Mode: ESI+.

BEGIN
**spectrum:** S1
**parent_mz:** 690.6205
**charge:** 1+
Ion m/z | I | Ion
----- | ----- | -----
369.349 | 999 | 
161.133 | 188 | 
135.112 | 111 | 
175.146 | 74 | 
243.211 | 68 | 
111.117 | 59 | C8H15+
147.124 | 53 | 
189.163 | 48 | C14H21+
257.226 | 47 | C19H29+
85.105 | 44 | 
95.086 | 40 | 
247.230 | 39 | 
159.113 | 38 | 
109.096 | 36 | 
END
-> Level 3: CE 20:4 | C47H76O2 | [M+NH4]+. The chain is known only by its carbons and double bonds. Eluted at 10.3 min.

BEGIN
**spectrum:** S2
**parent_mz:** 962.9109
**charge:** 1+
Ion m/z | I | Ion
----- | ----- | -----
577.518 | 999 | C37H69O4+
689.655 | 523 | 
663.629 | 407 | C43H83O4+
661.603 | 369 | 
111.118 | 313 | 
635.574 | 250 | 
633.577 | 247 | 
661.666 | 217 | 
778.045 | 128 | 
927.822 | 127 | 
579.514 | 123 | 
719.478 | 123 | 
95.048 | 119 | C6H7O+
577.729 | 115 | 
END
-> [M+NH4]+ of TG 58:1, C61H116O6 (rule-based lipid annotation). Sum composition; the individual chains are not resolved. Eluted at 12.0 min.

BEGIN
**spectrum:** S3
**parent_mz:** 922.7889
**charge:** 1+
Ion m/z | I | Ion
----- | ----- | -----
575.504 | 999 | 
625.519 | 315 | C41H69O4+
601.515 | 300 | C39H69O4+
313.265 | 266 | 
649.516 | 219 | C43H69O4+
159.114 | 182 | 
95.085 | 157 | C7H11+
905.761 | 156 | 
203.184 | 128 | 
287.230 | 124 | 
269.224 | 122 | 
623.504 | 116 | C41H67O4+
225.166 | 106 | 
93.072 | 106 | 
END
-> Composition C59H104NO6+; not identified further. Class: Glycerolipids. Eluted at 10.2 min.

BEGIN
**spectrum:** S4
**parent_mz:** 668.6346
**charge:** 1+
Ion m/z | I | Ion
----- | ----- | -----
369.353 | 999 | 
203.175 | 360 | 
161.133 | 302 | C12H17+
149.127 | 249 | 
327.308 | 218 | 
179.175 | 202 | 
97.108 | 176 | 
125.127 | 167 | 
666.396 | 166 | 
109.097 | 156 | 
187.151 | 153 | 
391.778 | 137 | 
175.143 | 131 | 
69.065 | 129 | 
END
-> [M+NH4]+ of CE 18:1, C45H78O2 (rule-based lipid annotation). Eluted at 11.0 min.

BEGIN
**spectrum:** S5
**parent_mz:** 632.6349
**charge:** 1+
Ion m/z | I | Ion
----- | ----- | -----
264.269 | 999 | C18H34N+
282.279 | 355 | C18H36NO+
85.024 | 108 | 
614.618 | 103 | 
58.026 | 75 | 
121.957 | 70 | 
168.112 | 69 | 
264.081 | 67 | 
277.861 | 56 | 
534.748 | 53 | 
602.617 | 49 | 
310.864 | 48 | 
382.174 | 48 | 
593.260 | 48 | 
END
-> Cer 18:1;O2/24:0, C42H83NO3, [M+H-H2O]+; ceramide by its class-specific fragments. Eluted at 11.0 min.

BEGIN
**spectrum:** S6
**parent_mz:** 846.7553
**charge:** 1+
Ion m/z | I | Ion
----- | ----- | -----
549.486 | 999 | C35H65O4+
573.485 | 836 | C37H65O4+
575.496 | 797 | 
547.473 | 313 | 
601.517 | 265 | C39H69O4+
313.274 | 233 | C22H35N+•
71.083 | 158 | 
57.068 | 152 | 
43.054 | 120 | C3H7+
574.457 | 102 | C36H62O5+•
551.481 | 96 | 
829.717 | 93 | 
523.464 | 85 | 
846.747 | 83 | precursor
END
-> Composition C53H100NO6+; not identified further. Class: Glycerolipids. Eluted at 10.2 min.

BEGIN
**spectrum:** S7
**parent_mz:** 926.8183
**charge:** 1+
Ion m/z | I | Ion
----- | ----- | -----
627.534 | 999 | C41H71O4+
577.518 | 927 | C37H69O4+
653.548 | 820 | C43H73O4+
603.531 | 803 | C39H71O4+
629.555 | 425 | 
601.519 | 393 | C39H69O4+
575.499 | 374 | C37H67O4+
339.287 | 369 | C21H39O3+
909.796 | 359 | 
153.126 | 178 | 
135.113 | 149 | 
203.187 | 147 | 
578.516 | 147 | 
599.513 | 133 | 
END
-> Composition C59H108NO6+; not identified further. Class: Glycerolipids. Eluted at 10.7 min.

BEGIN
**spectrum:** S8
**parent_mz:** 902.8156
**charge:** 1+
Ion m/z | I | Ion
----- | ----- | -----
603.533 | 999 | C39H71O4+
601.516 | 280 | C39H69O4+
85.103 | 180 | 
45.046 | 152 | 
602.520 | 111 | 
604.539 | 98 | 
515.439 | 83 | 
605.544 | 81 | 
265.245 | 76 | 
885.754 | 74 | 
44.053 | 65 | 
902.817 | 52 | precursor
630.542 | 50 | C40H72NO4+
603.697 | 49 | 
END
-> triacylglycerol; TG 54:3; C57H104O6; [M+NH4]+. Eluted at 12.0 min.

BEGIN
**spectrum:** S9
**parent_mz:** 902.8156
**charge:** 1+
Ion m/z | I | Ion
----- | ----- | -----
603.533 | 999 | C39H71O4+
511.612 | 569 | 
121.096 | 268 | 
602.525 | 215 | C39H70O4+•
631.570 | 171 | 
770.139 | 141 | 
601.513 | 138 | 
577.509 | 129 | 
552.926 | 108 | 
105.084 | 105 | 
288.241 | 105 | 
715.380 | 99 | 
851.651 | 98 | 
805.369 | 95 | 
END
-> Level 3: TG 54:3 | C57H104O6 | [M+NH4]+. Eluted at 11.4 min.

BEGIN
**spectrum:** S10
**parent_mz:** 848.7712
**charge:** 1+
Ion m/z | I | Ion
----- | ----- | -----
549.490 | 999 | 
577.517 | 722 | C37H69O4+
575.503 | 710 | C37H67O4+
603.537 | 246 | 
551.498 | 72 | 
95.085 | 67 | C7H11+
576.514 | 55 | 
265.252 | 54 | C18H33O+
550.480 | 52 | C34H64NO4+
547.541 | 45 | 
71.088 | 34 | 
138.934 | 32 | 
END
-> Lipid: TG 50:2 (C53H98O6, [M+NH4]+). Eluted at 10.4 min.

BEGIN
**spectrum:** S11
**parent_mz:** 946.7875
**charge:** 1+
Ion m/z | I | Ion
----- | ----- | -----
625.516 | 999 | C41H69O4+
647.500 | 420 | C43H67O4+
339.285 | 417 | 
269.225 | 363 | C20H29+
149.099 | 264 | 
185.128 | 221 | 
67.053 | 207 | 
946.781 | 197 | precursor
599.500 | 185 | C39H67O4+
203.176 | 151 | 
285.223 | 148 | 
125.092 | 143 | 
673.499 | 140 | 
287.230 | 136 | 
END
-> Lipid: TG 58:9 (C61H100O6, [M+NH4]+). Eluted at 10.0 min.

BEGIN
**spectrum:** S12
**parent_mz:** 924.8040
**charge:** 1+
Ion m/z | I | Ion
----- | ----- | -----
603.537 | 999 | C42H69NO+•
269.225 | 301 | C20H29+
625.519 | 290 | C41H69O4+
203.176 | 213 | 
339.293 | 175 | 
287.235 | 140 | 
147.114 | 131 | 
604.529 | 130 | C38H70NO4+
119.083 | 104 | 
575.497 | 80 | 
651.533 | 78 | C43H71O4+
95.086 | 76 | C7H11+
605.566 | 72 | C43H73O+
627.521 | 69 | 
END
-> Composition C59H106NO6+; not identified further. Class: Glycerolipids. Eluted at 10.5 min.

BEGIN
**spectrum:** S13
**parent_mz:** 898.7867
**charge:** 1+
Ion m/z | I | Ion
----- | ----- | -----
599.503 | 999 | C39H67O4+
601.517 | 497 | C39H69O4+
59.049 | 334 | C3H7O+
603.517 | 323 | 
263.230 | 223 | 
318.256 | 177 | 
81.067 | 162 | 
881.776 | 158 | 
625.535 | 156 | 
278.218 | 145 | 
814.382 | 136 | 
564.615 | 133 | 
318.056 | 127 | 
201.179 | 123 | 
END
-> triacylglycerol; TG 54:5; C57H100O6; [M+NH4]+. Only the total of carbons and double bonds is known. Eluted at 12.1 min.

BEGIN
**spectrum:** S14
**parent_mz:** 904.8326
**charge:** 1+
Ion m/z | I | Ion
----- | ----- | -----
605.545 | 999 | 
603.532 | 708 | C39H71O4+
631.558 | 302 | 
604.540 | 301 | C39H72O4+•
633.588 | 101 | 
341.324 | 86 | 
605.680 | 85 | 
578.525 | 84 | 
606.538 | 80 | 
904.824 | 75 | precursor
121.105 | 65 | 
648.482 | 59 | 
607.556 | 55 | 
601.929 | 55 | 
END
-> [M+NH4]+ of TG 54:2, C57H106O6 (rule-based lipid annotation). Eluted at 11.4 min.

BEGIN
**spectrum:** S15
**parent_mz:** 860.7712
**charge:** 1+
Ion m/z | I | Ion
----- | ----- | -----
561.487 | 999 | C36H65O4+
563.498 | 855 | 
601.516 | 722 | C39H69O4+
587.501 | 437 | C38H67O4+
575.492 | 418 | 
589.519 | 342 | C38H69O4+
564.502 | 117 | 
81.068 | 116 | 
137.126 | 106 | 
95.083 | 92 | 
602.533 | 91 | C35H72NO6+
562.500 | 87 | C32H68NO6+
83.083 | 83 | 
573.481 | 71 | 
END
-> [M+NH4]+ of TG 51:3, C54H98O6 (rule-based lipid annotation). Sum composition; the individual chains are not resolved. Eluted at 10.3 min.

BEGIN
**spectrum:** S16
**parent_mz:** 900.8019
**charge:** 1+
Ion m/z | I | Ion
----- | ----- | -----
601.516 | 999 | C39H69O4+
579.545 | 502 | 
577.519 | 491 | C37H69O4+
627.536 | 319 | 
603.527 | 308 | 
900.791 | 278 | precursor
313.275 | 263 | C22H35N+•
287.244 | 226 | 
269.222 | 163 | 
599.515 | 146 | 
289.260 | 142 | 
287.274 | 138 | 
603.613 | 123 | 
201.167 | 114 | 
END
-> Composition C57H106NO6+; not identified further. Class: Glycerolipids. Eluted at 10.8 min.

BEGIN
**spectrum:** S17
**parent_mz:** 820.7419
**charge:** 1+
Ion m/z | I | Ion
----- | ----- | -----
549.490 | 999 | 
547.471 | 607 | C35H63O4+
521.455 | 597 | C33H61O4+
575.504 | 522 | C37H67O4+
549.579 | 162 | 
550.494 | 139 | 
81.069 | 107 | C6H9+
69.067 | 90 | 
311.255 | 90 | 
571.255 | 79 | 
237.224 | 72 | 
550.559 | 70 | 
522.469 | 61 | 
95.089 | 54 | 
END
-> [M+NH4]+ of TG 48:2, C51H94O6 (rule-based lipid annotation). Eluted at 10.0 min.

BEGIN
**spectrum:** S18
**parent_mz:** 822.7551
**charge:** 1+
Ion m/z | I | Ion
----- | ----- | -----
549.486 | 999 | C35H65O4+
551.502 | 629 | C35H67O4+
523.469 | 266 | C33H63O4+
577.532 | 261 | 
149.126 | 155 | 
313.271 | 150 | 
43.023 | 145 | 
625.172 | 144 | 
454.831 | 140 | 
359.228 | 113 | 
295.888 | 84 | 
320.663 | 80 | 
367.385 | 72 | 
66.980 | 72 | 
END
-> triacylglycerol; TG 48:1; C51H96O6; [M+NH4]+. Eluted at 10.6 min.

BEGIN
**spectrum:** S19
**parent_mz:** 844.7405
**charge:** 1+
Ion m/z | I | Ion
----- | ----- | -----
577.516 | 999 | C37H69O4+
523.473 | 625 | C36H61NO+•
571.492 | 286 | C34H67O6+
121.100 | 234 | C9H13+
545.453 | 205 | C35H61O4+
313.277 | 196 | 
81.069 | 187 | C6H9+
549.474 | 183 | C34H63NO4+•
95.083 | 171 | 
599.489 | 155 | C38H65NO4+•
185.130 | 152 | 
575.498 | 127 | 
111.126 | 115 | 
137.092 | 107 | 
END
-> Composition C53H98NO6+; not identified further. Class: Glycerolipids. Eluted at 9.9 min.

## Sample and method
Species: Rattus norvegicus
Study design: Rats were fed diets differing in starch type (control amylopectin starch, high-amylose resistant starch, whole grain waxy flour, whole grain high-amylose flour). Plasma metabolites, especially indoles and bile salts that gut microbiota may modify, were profiled by mass spectrometry.
Method: lipidomics CSH MS/MS positive
Material: plasma
Treatment: whole grain waxy flour control
Group: pooled sample per diet group
Project: Metabolomics Workbench ST000343 - GNPS - Modification of metabolites by gut microbiota in response to diet
